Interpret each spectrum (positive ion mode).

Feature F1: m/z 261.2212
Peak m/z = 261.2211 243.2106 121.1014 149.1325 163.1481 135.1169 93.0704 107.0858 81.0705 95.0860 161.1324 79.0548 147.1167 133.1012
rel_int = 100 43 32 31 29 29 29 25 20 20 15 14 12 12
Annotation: Peaks explained: 243.2106 C18H27+, 163.1481 C12H19+, 149.1325 C11H17+, 135.1169 C10H15+, 107.0858 C8H11+, 93.0704 C7H9+. Ion formula C18H29O+; adduct and structure open. Likely class: Fatty Acyls. It comes off at 5.1 min.

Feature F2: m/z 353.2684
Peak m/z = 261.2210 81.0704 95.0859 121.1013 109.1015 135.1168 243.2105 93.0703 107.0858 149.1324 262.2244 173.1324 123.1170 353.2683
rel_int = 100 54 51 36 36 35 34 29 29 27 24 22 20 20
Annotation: Ion formula C21H37O4+; adduct and structure open. Likely class: Fatty Acyls. It comes off at 5.2 min.

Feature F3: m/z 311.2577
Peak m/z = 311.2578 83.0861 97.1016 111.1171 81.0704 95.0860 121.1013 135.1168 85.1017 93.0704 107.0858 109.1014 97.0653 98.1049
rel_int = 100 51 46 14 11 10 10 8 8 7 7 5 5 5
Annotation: Ion formula C19H35O3+; adduct and structure open. Likely class: Glycerolipids. It comes off at 5.2 min.

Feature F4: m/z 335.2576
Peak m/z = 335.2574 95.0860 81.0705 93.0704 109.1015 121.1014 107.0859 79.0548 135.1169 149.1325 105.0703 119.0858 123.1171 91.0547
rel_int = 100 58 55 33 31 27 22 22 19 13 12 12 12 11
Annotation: Ion formula C21H35O3+; adduct and structure open. It comes off at 5.2 min.

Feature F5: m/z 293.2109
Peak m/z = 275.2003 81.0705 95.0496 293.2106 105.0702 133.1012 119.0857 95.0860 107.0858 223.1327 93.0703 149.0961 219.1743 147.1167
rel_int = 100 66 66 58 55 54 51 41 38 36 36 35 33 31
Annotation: Assigned ions: 275.2003 C18H27O2+, 81.0705 C6H9+. Ion formula C18H29O3+; adduct and structure open. It comes off at 5.2 min.

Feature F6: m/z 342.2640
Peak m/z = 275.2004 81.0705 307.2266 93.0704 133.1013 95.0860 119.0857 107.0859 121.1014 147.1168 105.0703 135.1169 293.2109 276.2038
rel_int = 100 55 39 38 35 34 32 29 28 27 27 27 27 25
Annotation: Ion formula C19H36NO4+; adduct and structure open. It comes off at 5.2 min.

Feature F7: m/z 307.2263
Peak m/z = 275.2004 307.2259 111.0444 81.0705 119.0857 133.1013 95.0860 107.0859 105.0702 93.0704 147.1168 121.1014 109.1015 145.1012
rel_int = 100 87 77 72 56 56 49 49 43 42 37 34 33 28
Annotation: Fragments: 275.2004 C18H27O2+, 111.0444 C6H7O2+. Ion formula C19H31O3+; adduct and structure open. It comes off at 5.2 min.

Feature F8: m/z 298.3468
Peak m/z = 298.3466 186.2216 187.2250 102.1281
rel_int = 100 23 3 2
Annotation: Ion formula C20H44N+; adduct and structure open. Likely class: Organonitrogen compounds. It comes off at 5.2 min.

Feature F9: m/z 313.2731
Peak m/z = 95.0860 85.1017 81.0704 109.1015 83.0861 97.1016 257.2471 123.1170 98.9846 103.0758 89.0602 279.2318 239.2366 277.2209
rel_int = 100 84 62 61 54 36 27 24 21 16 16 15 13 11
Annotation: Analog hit: FOH 18:2 | [M+H]+ | delta +46.0055 | +CH2O2. That gives C19H36O3 ([M+H]+). The link is tentative. It comes off at 5.2 min.

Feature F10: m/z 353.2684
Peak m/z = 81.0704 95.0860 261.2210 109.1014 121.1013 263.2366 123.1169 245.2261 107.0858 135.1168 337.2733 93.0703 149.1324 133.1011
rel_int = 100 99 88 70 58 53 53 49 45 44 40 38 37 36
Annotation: Ion formula C21H37O4+; adduct and structure open. Likely class: Fatty Acyls. It comes off at 5.3 min.

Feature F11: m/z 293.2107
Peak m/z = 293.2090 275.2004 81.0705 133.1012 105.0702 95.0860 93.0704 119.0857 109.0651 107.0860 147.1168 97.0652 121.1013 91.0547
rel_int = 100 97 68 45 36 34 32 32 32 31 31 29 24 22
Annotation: No confident match or formula. It comes off at 5.3 min.

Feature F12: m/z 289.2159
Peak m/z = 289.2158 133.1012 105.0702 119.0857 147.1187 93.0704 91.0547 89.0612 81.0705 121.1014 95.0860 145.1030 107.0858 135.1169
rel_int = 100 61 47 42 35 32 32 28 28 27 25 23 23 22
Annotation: Peaks explained: 133.1012 C10H13+, 119.0857 C9H11+, 105.0702 C8H9+, 93.0704 C7H9+, 91.0547 C7H7+, 81.0705 C6H9+. Ion formula C19H29O2+; adduct and structure open. It comes off at 5.3 min.

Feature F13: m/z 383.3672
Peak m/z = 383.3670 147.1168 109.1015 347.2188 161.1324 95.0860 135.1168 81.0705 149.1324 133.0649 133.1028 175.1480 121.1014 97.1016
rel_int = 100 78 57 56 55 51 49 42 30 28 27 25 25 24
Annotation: Ion formula C28H47+; adduct and structure open. Likely class: Steroids and steroid derivatives. It comes off at 5.3 min.

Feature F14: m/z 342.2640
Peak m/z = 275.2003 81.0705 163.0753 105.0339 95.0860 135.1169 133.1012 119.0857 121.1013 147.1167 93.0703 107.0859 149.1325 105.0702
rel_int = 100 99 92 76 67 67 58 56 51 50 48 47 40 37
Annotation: Ion formula C19H36NO4+; adduct and structure open. It comes off at 5.3 min.

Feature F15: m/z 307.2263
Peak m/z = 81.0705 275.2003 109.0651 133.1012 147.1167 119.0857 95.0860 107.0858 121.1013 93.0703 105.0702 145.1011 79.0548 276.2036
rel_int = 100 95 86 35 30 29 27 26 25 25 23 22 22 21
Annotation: Assigned ions: 275.2003 C18H27O2+, 81.0705 C6H9+. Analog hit: FA 18:2;O3 | [M+H-2H2O]+ | delta +14.0157 | +CH2. Ion formula C19H31O3+. Probably one more CH2 (methylated form or homolog); the site is not known. The scaffold is a hypothesis. It comes off at 5.3 min.

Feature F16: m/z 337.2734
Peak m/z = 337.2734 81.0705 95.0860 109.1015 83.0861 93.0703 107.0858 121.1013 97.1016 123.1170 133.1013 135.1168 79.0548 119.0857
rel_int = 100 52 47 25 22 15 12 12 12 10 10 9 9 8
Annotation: Fragment formulas: 109.1015 C8H13+, 95.0860 C7H11+, 83.0861 C6H11+, 81.0705 C6H9+. Ion formula C21H37O3+; adduct and structure open. It comes off at 5.4 min.

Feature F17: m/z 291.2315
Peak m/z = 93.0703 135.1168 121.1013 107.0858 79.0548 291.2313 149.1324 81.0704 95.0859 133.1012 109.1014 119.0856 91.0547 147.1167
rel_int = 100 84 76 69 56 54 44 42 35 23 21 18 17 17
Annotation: Ion formula C19H31O2+; adduct and structure open. Likely class: Fatty Acyls. It comes off at 5.4 min.

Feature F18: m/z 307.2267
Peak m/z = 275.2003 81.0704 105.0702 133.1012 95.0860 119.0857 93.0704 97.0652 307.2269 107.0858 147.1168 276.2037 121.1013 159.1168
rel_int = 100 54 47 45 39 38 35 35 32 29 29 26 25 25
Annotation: Ion formula C19H31O3+; adduct and structure open. It comes off at 5.5 min.

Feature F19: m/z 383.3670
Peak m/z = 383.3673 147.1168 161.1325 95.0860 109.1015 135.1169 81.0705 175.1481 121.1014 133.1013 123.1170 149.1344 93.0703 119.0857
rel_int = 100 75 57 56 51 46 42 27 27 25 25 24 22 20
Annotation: Ion formula C28H47+; adduct and structure open. Likely class: Steroids and steroid derivatives. It comes off at 5.5 min.
Structure candidates, most likely first: Campesterol, CC(C)C(C)CCC(C)C1CCC2C3CC=C4CC(O)CCC4(C)C3CCC12C as [M+H-H2O]+ (0.26); 6alpha-hydroxycampestanol, CC(C)C(C)CCC(C)C1CCC2C3CC(O)C4CC(O)CCC4(C)C3CCC12C as [M+H-2H2O]+ (0.04); not listed (0.70)

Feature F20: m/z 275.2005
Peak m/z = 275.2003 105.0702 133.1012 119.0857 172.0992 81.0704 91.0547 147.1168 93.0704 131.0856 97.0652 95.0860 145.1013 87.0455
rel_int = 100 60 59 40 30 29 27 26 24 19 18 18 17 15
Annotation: Ion formula C18H27O2+; adduct and structure open. Likely class: Fatty Acyls. It comes off at 5.5 min.

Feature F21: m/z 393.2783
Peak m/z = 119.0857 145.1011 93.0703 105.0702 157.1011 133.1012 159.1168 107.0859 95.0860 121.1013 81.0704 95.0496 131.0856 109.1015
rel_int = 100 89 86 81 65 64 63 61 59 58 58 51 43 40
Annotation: Ion C27H37O2+, likely [M+H]+ of C27H36O2; structure open. Likely class: Prenol lipids. It comes off at 5.6 min.
Structure candidates for C27H36O2 [M+H]+, most likely first: 3-hydroxy-10'-apo-alpha-carotenal, CC(C=CC=O)=CC=CC=C(C)C=CC=C(C)C=CC1C(C)=CC(O)CC1(C)C (0.37); not listed (0.63)

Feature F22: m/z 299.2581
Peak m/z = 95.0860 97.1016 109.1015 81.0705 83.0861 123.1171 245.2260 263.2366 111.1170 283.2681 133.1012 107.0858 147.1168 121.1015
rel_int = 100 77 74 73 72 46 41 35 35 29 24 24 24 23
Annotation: Ion formula C18H35O3+; adduct and structure open. It comes off at 5.6 min.

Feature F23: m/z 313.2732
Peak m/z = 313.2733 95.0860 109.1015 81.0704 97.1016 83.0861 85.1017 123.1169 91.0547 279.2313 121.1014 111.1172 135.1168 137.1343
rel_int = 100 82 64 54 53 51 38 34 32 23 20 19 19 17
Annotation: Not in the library, but it fragments like FA 18:2;O offset by +16.0313 = +CH4. Formula C19H36O3, [M+H]+. The scaffold is a hypothesis. It comes off at 5.6 min.

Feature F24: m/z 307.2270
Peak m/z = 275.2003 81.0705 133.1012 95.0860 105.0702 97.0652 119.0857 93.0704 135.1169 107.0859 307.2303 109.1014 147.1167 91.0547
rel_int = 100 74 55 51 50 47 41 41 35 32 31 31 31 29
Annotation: Ion formula C19H31O3+; adduct and structure open. It comes off at 5.6 min.

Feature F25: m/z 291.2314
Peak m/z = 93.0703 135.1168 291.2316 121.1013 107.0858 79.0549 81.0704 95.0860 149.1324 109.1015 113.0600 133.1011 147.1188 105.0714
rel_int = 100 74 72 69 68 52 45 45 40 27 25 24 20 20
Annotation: Main product ions: 135.1168 C10H15+, 107.0858 C8H11+, 93.0703 C7H9+, 79.0549 C6H7+. Ion formula C19H31O2+; adduct and structure open. Likely class: Fatty Acyls. It comes off at 5.7 min.

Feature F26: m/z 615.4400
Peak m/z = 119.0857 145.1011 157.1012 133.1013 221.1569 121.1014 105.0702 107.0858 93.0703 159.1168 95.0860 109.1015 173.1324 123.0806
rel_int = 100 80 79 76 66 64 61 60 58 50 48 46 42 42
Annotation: Ion formula C41H59O4+; adduct and structure open. Likely class: Prenol lipids. It comes off at 5.7 min.

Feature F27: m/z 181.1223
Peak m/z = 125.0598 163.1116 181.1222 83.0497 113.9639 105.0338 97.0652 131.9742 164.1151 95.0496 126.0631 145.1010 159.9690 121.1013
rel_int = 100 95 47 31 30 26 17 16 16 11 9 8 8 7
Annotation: Ion formula C11H17O2+; adduct and structure open. It comes off at 5.8 min.

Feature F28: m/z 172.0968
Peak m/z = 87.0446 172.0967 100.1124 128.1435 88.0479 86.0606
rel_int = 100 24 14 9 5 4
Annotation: Ion formula C8H14NO3+; adduct and structure open. It comes off at 5.8 min.

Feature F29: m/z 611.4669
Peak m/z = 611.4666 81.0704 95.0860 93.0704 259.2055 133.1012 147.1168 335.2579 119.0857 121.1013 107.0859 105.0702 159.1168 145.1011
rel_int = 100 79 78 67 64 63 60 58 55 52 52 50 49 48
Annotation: Main product ions: 259.2055 C18H27O+, 147.1168 C11H15+, 133.1012 C10H13+, 95.0860 C7H11+, 93.0704 C7H9+, 81.0704 C6H9+. Ion formula C39H63O5+; adduct and structure open. It comes off at 5.8 min.

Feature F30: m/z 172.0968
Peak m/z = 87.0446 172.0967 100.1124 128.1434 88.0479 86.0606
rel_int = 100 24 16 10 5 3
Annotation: Ion formula C8H14NO3+; adduct and structure open. It comes off at 5.9 min.

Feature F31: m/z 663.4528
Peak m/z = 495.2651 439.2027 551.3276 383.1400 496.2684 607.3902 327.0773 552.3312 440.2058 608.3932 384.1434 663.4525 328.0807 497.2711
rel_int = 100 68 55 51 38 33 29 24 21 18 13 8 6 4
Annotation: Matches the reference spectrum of Tris(2,4-di-tert-butylphenyl)phosphate. Formula C42H63O4P, ion [M+H]+, structure CC(C)(C)c1ccc(OP(=O)(Oc2ccc(C(C)(C)C)cc2C(C)(C)C)Oc2ccc(C(C)(C)C)cc2C(C)(C)C)c(C(C)(C)C)c1. Belongs to Organic acids and derivatives > Organic phosphoric acids and derivatives. It comes off at 6.0 min.

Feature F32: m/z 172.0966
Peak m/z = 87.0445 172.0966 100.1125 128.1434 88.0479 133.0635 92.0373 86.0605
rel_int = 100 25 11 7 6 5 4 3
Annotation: Ion formula C8H14NO3+; adduct and structure open. It comes off at 6.0 min.

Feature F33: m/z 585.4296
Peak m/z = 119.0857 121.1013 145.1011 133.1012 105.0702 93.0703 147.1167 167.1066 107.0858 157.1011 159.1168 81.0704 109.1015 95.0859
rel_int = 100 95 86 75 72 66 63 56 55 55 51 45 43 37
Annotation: Level 3: C40H56O3 | [M+H]+ | Antheraxanthin or isomer | CC(C=CC=C(C)C=CC1=C(C)CC(O)CC1(C)C)=CC=CC=C(C)C=CC=C(C)C=CC12OC1(C)CC(O)CC2(C)C. It comes off at 6.0 min.

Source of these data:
Sample origin: Zea mays
Mass spectrometer: Q-Exactive
Health: healthy
Method: Q-Exactive LC-MS/MS
Project: 3D-Maize I
Tags: Maize, Metabolomics, LC-MS/MS
Accession: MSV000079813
